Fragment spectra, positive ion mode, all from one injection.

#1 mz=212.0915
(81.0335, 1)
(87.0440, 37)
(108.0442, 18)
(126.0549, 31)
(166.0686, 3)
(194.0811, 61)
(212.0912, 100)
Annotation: Composition C10H14NO4+; not identified further. Eluted at 4.1 min.
Candidates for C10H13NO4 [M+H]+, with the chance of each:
16% 4-[2-formyl-5-(hydroxymethyl)pyrrol-1-yl]butanoic acid, O=Cc1ccc(CO)n1CCCC(=O)O
8% 4-[5-hydroxy-2-(hydroxymethyl)pyridin-1-ium-1-yl]butanoate, O=C([O-])CCC[n+]1cc(O)ccc1CO
3% 4-(3-hydroxy-2-methyl-4-oxo-1-pyridinyl)butanoic acid, Cc1c(O)c(=O)ccn1CCCC(=O)O
73% none of these
Assigned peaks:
87.0440 C4H7O2+
108.0442 C6H6NO+
126.0549 C6H8NO2+ (C4H6O2 lost)
194.0811 C10H12NO3+ (H2O lost)
212.0912 C10H14NO4+ precursor

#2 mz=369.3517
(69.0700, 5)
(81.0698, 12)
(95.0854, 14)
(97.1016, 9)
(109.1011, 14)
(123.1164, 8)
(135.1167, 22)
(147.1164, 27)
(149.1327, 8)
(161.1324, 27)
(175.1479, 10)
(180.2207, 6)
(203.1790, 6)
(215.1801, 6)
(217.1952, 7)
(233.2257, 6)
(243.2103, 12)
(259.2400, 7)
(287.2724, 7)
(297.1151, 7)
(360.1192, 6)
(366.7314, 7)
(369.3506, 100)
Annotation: Composition C27H45+; not identified further. Eluted at 4.0 min.
Assigned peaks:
69.0700 C5H9+
81.0698 C6H9+
95.0854 C7H11+
97.1016 C7H13+
109.1011 C8H13+
123.1164 C9H15+
135.1167 C10H15+
147.1164 C11H15+
149.1327 C11H17+
161.1324 C12H17+
175.1479 C13H19+
203.1790 C15H23+
215.1801 C16H23+
217.1952 C16H25+
233.2257 C17H29+
243.2103 C18H27+
287.2724 C21H35+ (C6H10 lost)
369.3506 C27H45+ precursor

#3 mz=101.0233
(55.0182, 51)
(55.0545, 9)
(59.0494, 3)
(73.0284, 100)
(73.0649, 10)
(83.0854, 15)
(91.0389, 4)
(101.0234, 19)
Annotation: Composition C4H5O3+; not identified further. Eluted at 4.1 min.
Candidates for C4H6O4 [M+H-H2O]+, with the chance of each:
30% Succinic acid, O=C(O)CCC(=O)O
6% Methylmalonic acid, CC(C(=O)O)C(=O)O
64% none of these
Assigned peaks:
55.0182 C3H3O+ (CH2O2 lost)
73.0284 C3H5O2+ (CO lost)
101.0234 C4H5O3+ precursor

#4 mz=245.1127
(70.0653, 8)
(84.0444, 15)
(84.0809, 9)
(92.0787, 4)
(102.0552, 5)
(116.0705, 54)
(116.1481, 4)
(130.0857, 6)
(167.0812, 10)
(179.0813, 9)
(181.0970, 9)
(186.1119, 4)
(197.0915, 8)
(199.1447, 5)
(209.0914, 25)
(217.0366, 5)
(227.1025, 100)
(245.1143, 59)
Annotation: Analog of gamma-Glutamylhydroxyproline (NC(CCC(=O)N1CC(O)CC1C(=O)O)C(=O)O); mass difference -15.9949, -O. (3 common, 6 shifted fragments) Likely C10H16N2O5, observed as [M+H]+. The scaffold is a hypothesis. Eluted at 4.1 min.
Assigned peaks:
70.0653 C4H8N+
84.0444 C4H6NO+
84.0809 C5H10N+
102.0552 C4H8NO2+
116.0705 C5H10NO2+
130.0857 C6H12NO2+
181.0970 C9H13N2O2+ (CH2O2 + H2O lost)
197.0915 C9H13N2O3+ (CH4O2 lost)
209.0914 C10H13N2O3+ (2 H2O lost)
227.1025 C10H15N2O4+ (H2O lost)
245.1143 C10H17N2O5+ precursor

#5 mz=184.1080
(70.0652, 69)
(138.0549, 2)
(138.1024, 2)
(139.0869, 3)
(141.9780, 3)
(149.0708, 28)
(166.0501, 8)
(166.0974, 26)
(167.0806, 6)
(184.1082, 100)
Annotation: Composition C8H14N3O2+; not identified further. Eluted at 4.1 min.
Assigned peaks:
70.0652 C4H8N+
139.0869 C7H11N2O+ (CH3NO lost)
149.0708 C8H9N2O+ (H2O + NH3 lost)
166.0974 C8H12N3O+ (H2O lost)
167.0806 C8H11N2O2+ (NH3 lost)
184.1082 C8H14N3O2+ precursor

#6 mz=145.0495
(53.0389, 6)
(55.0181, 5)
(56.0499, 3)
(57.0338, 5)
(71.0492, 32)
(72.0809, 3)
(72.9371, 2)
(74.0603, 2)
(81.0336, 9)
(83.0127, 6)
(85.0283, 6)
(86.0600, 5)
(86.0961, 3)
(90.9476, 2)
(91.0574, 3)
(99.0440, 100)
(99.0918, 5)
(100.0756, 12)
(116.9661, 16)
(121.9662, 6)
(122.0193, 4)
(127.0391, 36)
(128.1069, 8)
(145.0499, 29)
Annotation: Composition C6H9O4+; not identified further. Eluted at 4.0 min.
Assigned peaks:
53.0389 C4H5+ (C2H4O4 lost)
55.0181 C3H3O+ (C3H6O3 lost)
57.0338 C3H5O+ (C3H4O3 lost)
71.0492 C4H7O+ (C2H2O3 lost)
81.0336 C5H5O+ (CH2O2 + H2O lost)
83.0127 C4H3O2+ (C2H6O2 lost)
85.0283 C4H5O2+ (C2H4O2 lost)
99.0440 C5H7O2+ (CH2O2 lost)
127.0391 C6H7O3+ (H2O lost)
145.0499 C6H9O4+ precursor

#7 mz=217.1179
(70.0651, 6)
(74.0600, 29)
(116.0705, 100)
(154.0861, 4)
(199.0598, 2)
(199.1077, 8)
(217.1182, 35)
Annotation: Neutral formula C9H16N2O4 ([M+H]+); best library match H-thr-pro-oh, SMILES CC(O)C(N)C(=O)N1CCCC1C(=O)O. Eluted at 4.1 min.
Assigned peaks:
70.0651 C4H8N+ pyrrolinium (proline/pyrrolidine immonium)
74.0600 C3H8NO+
116.0705 C5H10NO2+ (*N1CCCC1C(=O)O)
154.0861 C8H12NO2+ (CH5NO2 lost)
199.1077 C9H15N2O3+ (H2O lost)
217.1182 C9H17N2O4+ precursor

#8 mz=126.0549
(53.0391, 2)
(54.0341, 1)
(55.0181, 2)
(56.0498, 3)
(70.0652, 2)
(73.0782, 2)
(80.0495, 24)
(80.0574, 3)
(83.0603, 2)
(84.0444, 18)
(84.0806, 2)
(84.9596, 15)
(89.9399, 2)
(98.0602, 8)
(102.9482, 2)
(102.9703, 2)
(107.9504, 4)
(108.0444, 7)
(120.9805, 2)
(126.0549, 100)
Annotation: Composition C6H8NO2+; not identified further. Eluted at 4.1 min.
Assigned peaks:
53.0391 C4H5+ (C2H3NO2 lost)
54.0341 C3H4N+ (C3H4O2 lost)
55.0181 C3H3O+ (C3H5NO lost)
56.0498 C3H6N+ (C3H2O2 lost)
70.0652 C4H8N+ (C2O2 lost)
80.0495 C5H6N+ (CH2O2 lost)
84.0444 C4H6NO+ (C2H2O lost)
98.0602 C5H8NO+ (CO lost)
108.0444 C6H6NO+ (H2O lost)
126.0549 C6H8NO2+ precursor

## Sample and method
Organism or sample type: Homo sapiens
Treatment: omnivore diet
Material: stool
Extract: wet
Method: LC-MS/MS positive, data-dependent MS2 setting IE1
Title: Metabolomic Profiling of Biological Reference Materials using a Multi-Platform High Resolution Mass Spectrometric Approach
Tags: Metabolomics, Biofluid
MassIVE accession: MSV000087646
